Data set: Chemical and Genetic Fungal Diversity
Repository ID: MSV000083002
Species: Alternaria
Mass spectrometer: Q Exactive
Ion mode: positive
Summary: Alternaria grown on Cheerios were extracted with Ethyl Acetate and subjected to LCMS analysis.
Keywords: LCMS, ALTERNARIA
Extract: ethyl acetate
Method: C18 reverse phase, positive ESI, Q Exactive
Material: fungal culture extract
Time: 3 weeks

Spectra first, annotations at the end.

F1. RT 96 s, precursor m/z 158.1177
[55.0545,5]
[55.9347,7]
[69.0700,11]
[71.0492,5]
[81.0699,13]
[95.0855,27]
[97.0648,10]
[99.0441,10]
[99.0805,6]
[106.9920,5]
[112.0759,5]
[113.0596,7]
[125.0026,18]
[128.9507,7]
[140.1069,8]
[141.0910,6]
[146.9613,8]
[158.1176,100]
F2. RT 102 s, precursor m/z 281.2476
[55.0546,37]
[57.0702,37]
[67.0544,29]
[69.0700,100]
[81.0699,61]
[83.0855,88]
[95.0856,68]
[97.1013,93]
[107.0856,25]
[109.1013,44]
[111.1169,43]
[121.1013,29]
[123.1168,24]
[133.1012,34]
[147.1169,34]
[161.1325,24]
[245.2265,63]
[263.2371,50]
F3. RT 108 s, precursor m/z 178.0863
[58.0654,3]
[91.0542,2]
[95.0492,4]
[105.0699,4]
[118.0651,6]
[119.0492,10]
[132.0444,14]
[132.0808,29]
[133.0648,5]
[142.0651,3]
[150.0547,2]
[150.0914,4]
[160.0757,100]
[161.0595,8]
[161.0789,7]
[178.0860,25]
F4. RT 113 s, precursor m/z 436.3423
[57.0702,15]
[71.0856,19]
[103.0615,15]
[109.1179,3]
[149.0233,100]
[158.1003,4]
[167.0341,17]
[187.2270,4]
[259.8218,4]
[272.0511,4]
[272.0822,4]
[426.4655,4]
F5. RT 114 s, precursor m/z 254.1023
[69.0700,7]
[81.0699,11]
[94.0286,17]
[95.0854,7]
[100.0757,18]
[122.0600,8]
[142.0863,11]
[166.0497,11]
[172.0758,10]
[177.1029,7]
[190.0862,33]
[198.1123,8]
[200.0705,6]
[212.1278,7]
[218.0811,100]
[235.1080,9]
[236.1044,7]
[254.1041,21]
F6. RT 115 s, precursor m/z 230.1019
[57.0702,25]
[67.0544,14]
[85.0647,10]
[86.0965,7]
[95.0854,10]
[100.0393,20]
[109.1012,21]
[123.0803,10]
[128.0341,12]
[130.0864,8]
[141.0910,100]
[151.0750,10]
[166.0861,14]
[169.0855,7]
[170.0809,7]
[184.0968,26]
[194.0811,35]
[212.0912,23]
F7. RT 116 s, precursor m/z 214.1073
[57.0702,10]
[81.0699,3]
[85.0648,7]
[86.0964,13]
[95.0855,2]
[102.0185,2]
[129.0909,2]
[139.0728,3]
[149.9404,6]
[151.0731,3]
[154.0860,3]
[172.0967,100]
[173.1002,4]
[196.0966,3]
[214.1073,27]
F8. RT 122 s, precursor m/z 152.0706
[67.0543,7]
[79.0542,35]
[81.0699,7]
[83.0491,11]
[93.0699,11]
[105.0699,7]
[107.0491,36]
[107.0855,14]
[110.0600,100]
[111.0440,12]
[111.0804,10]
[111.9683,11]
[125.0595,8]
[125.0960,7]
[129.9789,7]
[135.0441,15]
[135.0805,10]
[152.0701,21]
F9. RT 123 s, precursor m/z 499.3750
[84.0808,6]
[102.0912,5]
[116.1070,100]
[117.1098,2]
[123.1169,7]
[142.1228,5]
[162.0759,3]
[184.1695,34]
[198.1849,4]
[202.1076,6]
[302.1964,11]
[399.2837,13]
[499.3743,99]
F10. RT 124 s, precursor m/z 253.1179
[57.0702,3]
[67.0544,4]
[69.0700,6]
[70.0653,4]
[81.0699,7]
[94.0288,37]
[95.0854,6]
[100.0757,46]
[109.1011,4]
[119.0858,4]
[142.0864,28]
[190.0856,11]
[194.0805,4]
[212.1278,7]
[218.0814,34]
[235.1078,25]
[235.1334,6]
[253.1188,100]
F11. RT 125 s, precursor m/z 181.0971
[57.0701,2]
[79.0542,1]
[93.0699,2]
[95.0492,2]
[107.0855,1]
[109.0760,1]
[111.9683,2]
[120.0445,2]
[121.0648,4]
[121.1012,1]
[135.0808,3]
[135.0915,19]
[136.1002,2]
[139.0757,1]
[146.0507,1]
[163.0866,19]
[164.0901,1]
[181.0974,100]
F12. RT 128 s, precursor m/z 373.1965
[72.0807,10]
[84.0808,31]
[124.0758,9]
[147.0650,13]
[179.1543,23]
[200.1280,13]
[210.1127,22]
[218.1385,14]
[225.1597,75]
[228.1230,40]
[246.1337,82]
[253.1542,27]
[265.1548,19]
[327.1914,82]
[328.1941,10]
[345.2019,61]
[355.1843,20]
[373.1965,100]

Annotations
F1 (158.1177): Composition C8H16NO2+; not identified further.
Peak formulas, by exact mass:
- 55.0545 C4H7+ (C4H9NO2 lost)
- 69.0700 C5H9+ (C3H7NO2 lost)
- 71.0492 C4H7O+ (C4H9NO lost)
- 81.0699 C6H9+ (C2H7NO2 lost)
- 95.0855 C7H11+ (CH5NO2 lost)
- 97.0648 C6H9O+ (C2H7NO lost)
- 99.0441 C5H7O2+ (C3H9N lost)
- 99.0805 C6H11O+ (C2H5NO lost)
- 113.0596 C6H9O2+ (C2H7N lost)
- 141.0910 C8H13O2+ (NH3 lost)
- 158.1176 C8H16NO2+ precursor
F2 (281.2476): Composition C18H33O2+; not identified further.
Peak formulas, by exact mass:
- 55.0546 C4H7+
- 57.0702 C4H9+
- 67.0544 C5H7+
- 69.0700 C5H9+
- 81.0699 C6H9+
- 83.0855 C6H11+ (C12H22O2 lost)
- 95.0856 C7H11+ (C11H22O2 lost)
- 97.1013 C7H13+ (C11H20O2 lost)
- 107.0856 C8H11+ (C10H22O2 lost)
- 109.1013 C8H13+ (C10H20O2 lost)
- 111.1169 C8H15+ (C10H18O2 lost)
- 123.1168 C9H15+ (C9H18O2 lost)
- 133.1012 C10H13+ (C8H20O2 lost)
- 147.1169 C11H15+ (C7H18O2 lost)
- 245.2265 C18H29+ (2 H2O lost)
- 263.2371 C18H31O+ (H2O lost)
F3 (178.0863): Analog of N-Methylanthranilic Acid (CNc1ccccc1C(=O)O); mass difference +26.0157, +C2H2. Formula C10H11NO2, [M+H]+. The formula is firmer than the structure.
Peak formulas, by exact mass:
- 91.0542 C7H7+ (C3H5NO2 lost)
- 95.0492 C6H7O+ (C4H5NO lost)
- 105.0699 C8H9+ (C2H3NO2 lost)
- 132.0444 C8H6NO+ (C2H6O lost)
- 132.0808 C9H10N+ (CH2O2 lost)
- 133.0648 C9H9O+ (CH3NO lost)
- 142.0651 C10H8N+ (2 H2O lost)
- 160.0757 C10H10NO+ (H2O lost)
- 178.0860 C10H12NO2+ precursor
F4 (436.3423): C26H46NO4+; most likely C26H42O4 as [M+NH4]+. No structure assigned. Likely class: Benzene and substituted derivatives.
Ranked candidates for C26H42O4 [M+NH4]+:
- 11% Dinonyl phthalate, CCCCCCCCCOC(=O)c1ccccc1C(=O)OCCCCCCCCC
- 5% Octyl decyl phthalate, CCCCCCCCCCOC(=O)c1ccccc1C(=O)OCCCCCCCC
- 4% 1-O-heptyl 2-O-undecyl benzene-1,2-dicarboxylate, CCCCCCCCCCCOC(=O)c1ccccc1C(=O)OCCCCCCC
- 3% bis(2-ethylheptyl) benzene-1,2-dicarboxylate, CCCCCC(CC)COC(=O)c1ccccc1C(=O)OCC(CC)CCCCC
- 77% none of these
Peak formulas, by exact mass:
- 57.0702 C4H9+
- 71.0856 C5H11+
- 149.0233 C8H5O3+
- 167.0341 C8H7O4+
F5 (254.1023): Composition C12H16NO5+; not identified further.
Ranked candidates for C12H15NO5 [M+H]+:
- 12% O=Cc1ccc2n1CC1(CC(O)C(O)CO1)OC2
- 88% none of these
Peak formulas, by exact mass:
- 69.0700 C5H9+ (C7H7NO5 lost)
- 81.0699 C6H9+ (C6H7NO5 lost)
- 94.0286 C5H4NO+ (C7H12O4 lost)
- 95.0854 C7H11+ (C5H5NO5 lost)
- 100.0757 C5H10NO+ (C7H6O4 lost)
- 122.0600 C7H8NO+ (C5H8O4 lost)
- 142.0863 C7H12NO2+ (C5H4O3 lost)
- 166.0497 C8H8NO3+ (C4H8O2 lost)
- 172.0758 C11H10NO+ (CH6O4 lost)
- 190.0862 C11H12NO2+ (CH2O2 + H2O lost)
- 198.1123 C10H16NO3+ (C2O2 lost)
- 200.0705 C12H10NO2+ (3 H2O lost)
- 218.0811 C12H12NO3+ (2 H2O lost)
- 254.1041 C12H16NO5+ precursor
F6 (230.1019): C10H16NO5+; most likely C10H15NO5 as [M+H]+. No structure assigned.
Peak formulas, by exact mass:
- 57.0702 C4H9+ (C6H7NO5 lost)
- 67.0544 C5H7+ (C5H9NO5 lost)
- 85.0647 C5H9O+ (C5H7NO4 lost)
- 86.0965 C5H12N+ (C5H4O5 lost)
- 95.0854 C7H11+ (C3H5NO5 lost)
- 100.0393 C4H6NO2+ (C6H10O3 lost)
- 109.1012 C8H13+ (C2H3NO5 lost)
- 123.0803 C8H11O+ (C2H5NO4 lost)
- 128.0341 C5H6NO3+ (C5H10O2 lost)
- 130.0864 C6H12NO2+ (C4H4O3 lost)
- 141.0910 C8H13O2+ (C2H3NO3 lost)
- 151.0750 C9H11O2+ (CH5NO3 lost)
- 166.0861 C9H12NO2+ (CH2O2 + H2O lost)
- 169.0855 C9H13O3+ (CH3NO2 lost)
- 170.0809 C8H12NO3+ (C2H4O2 lost)
- 184.0968 C9H14NO3+ (CH2O2 lost)
- 194.0811 C10H12NO3+ (2 H2O lost)
- 212.0912 C10H14NO4+ (H2O lost)
F7 (214.1073): C10H16NO4+; most likely C10H15NO4 as [M+H]+. No structure assigned.
Peak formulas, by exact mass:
- 57.0702 C4H9+ (C6H7NO4 lost)
- 85.0648 C5H9O+ (C5H7NO3 lost)
- 86.0964 C5H12N+ (C5H4O4 lost)
- 172.0967 C8H14NO3+ (C2H2O lost)
- 214.1073 C10H16NO4+ precursor
F8 (152.0706): Composition C8H10NO2+; not identified further. (p = 1.00).
Peak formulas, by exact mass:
- 67.0543 C5H7+ (C3H3NO2 lost)
- 79.0542 C6H7+ (C2H3NO2 lost)
- 81.0699 C6H9+ (C2HNO2 lost)
- 83.0491 C5H7O+ (C3H3NO lost)
- 93.0699 C7H9+ (CHNO2 lost)
- 107.0491 C7H7O+ (CH3NO lost)
- 110.0600 C6H8NO+ (C2H2O lost)
- 111.0440 C6H7O2+ (C2H3N lost)
- 125.0595 C7H9O2+ (HCN lost)
- 135.0441 C8H7O2+ (NH3 lost)
- 152.0701 C8H10NO2+ precursor
F9 (499.3750): C27H51N2O6+; most likely C27H50N2O6 as [M+H]+. No structure assigned. (p = 0.93).
Peak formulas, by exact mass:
- 84.0808 C5H10N+
- 102.0912 C5H12NO+
- 116.1070 C6H14NO+
- 123.1169 C9H15+
- 142.1228 C8H16NO+
- 184.1695 C11H22NO+
- 198.1849 C12H24NO+
- 202.1076 C9H16NO4+
- 302.1964 C15H28NO5+ (C12H23NO lost)
- 499.3743 C27H51N2O6+ precursor
F10 (253.1179): The ion is best explained as C12H17N2O4+.
Peak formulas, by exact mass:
- 57.0702 C4H9+ (C8H8N2O4 lost)
- 67.0544 C5H7+ (C7H10N2O4 lost)
- 69.0700 C5H9+ (C7H8N2O4 lost)
- 70.0653 C4H8N+ (C8H9NO4 lost)
- 81.0699 C6H9+ (C6H8N2O4 lost)
- 94.0288 C5H4NO+ (C7H13NO3 lost)
- 95.0854 C7H11+ (C5H6N2O4 lost)
- 100.0757 C5H10NO+ (C7H7NO3 lost)
- 109.1011 C8H13+ (C4H4N2O4 lost)
- 119.0858 C9H11+ (C3H6N2O4 lost)
- 142.0864 C7H12NO2+ (C5H5NO2 lost)
- 190.0856 C11H12NO2+ (CH5NO2 lost)
- 194.0805 C10H12NO3+ (C2H5NO lost)
- 218.0814 C12H12NO3+ (H2O + NH3 lost)
- 235.1078 C12H15N2O3+ (H2O lost)
- 253.1188 C12H17N2O4+ precursor
F11 (181.0971): Composition C9H13N2O2+; not identified further. (p = 0.99).
Peak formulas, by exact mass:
- 57.0701 C4H9+ (C5H4N2O2 lost)
- 79.0542 C6H7+ (C3H6N2O2 lost)
- 93.0699 C7H9+ (C2H4N2O2 lost)
- 95.0492 C6H7O+ (C3H6N2O lost)
- 107.0855 C8H11+ (CH2N2O2 lost)
- 109.0760 C6H9N2+ (C3H4O2 lost)
- 120.0445 C7H6NO+ (C2H7NO lost)
- 121.0648 C8H9O+ (CH4N2O lost)
- 135.0915 C8H11N2+ (CH2O2 lost)
- 136.1002 C8H12N2+•
- 139.0757 C8H11O2+ (CH2N2 lost)
- 163.0866 C9H11N2O+ (H2O lost)
- 181.0974 C9H13N2O2+ precursor
F12 (373.1965): Composition C17H29N2O7+; not identified further. (p = 0.99).
Peak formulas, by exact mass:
- 72.0807 C4H10N+
- 84.0808 C5H10N+
- 124.0758 C7H10NO+
- 147.0650 C6H11O4+
- 179.1543 C11H19N2+ (C6H10O7 lost)
- 200.1280 C10H18NO3+ (C7H11NO4 lost)
- 210.1127 C11H16NO3+ (C6H13NO4 lost)
- 218.1385 C10H20NO4+ (C7H9NO3 lost)
- 225.1597 C12H21N2O2+ (C5H8O5 lost)
- 228.1230 C11H18NO4+ (C6H11NO3 lost)
- 246.1337 C11H20NO5+ (C6H9NO2 lost)
- 253.1542 C13H21N2O3+ (C4H8O4 lost)
- 265.1548 C14H21N2O3+ (C3H8O4 lost)
- 327.1914 C16H27N2O5+ (CH2O2 lost)
- 345.2019 C16H29N2O6+ (CO lost)
- 373.1965 C17H29N2O7+ precursor
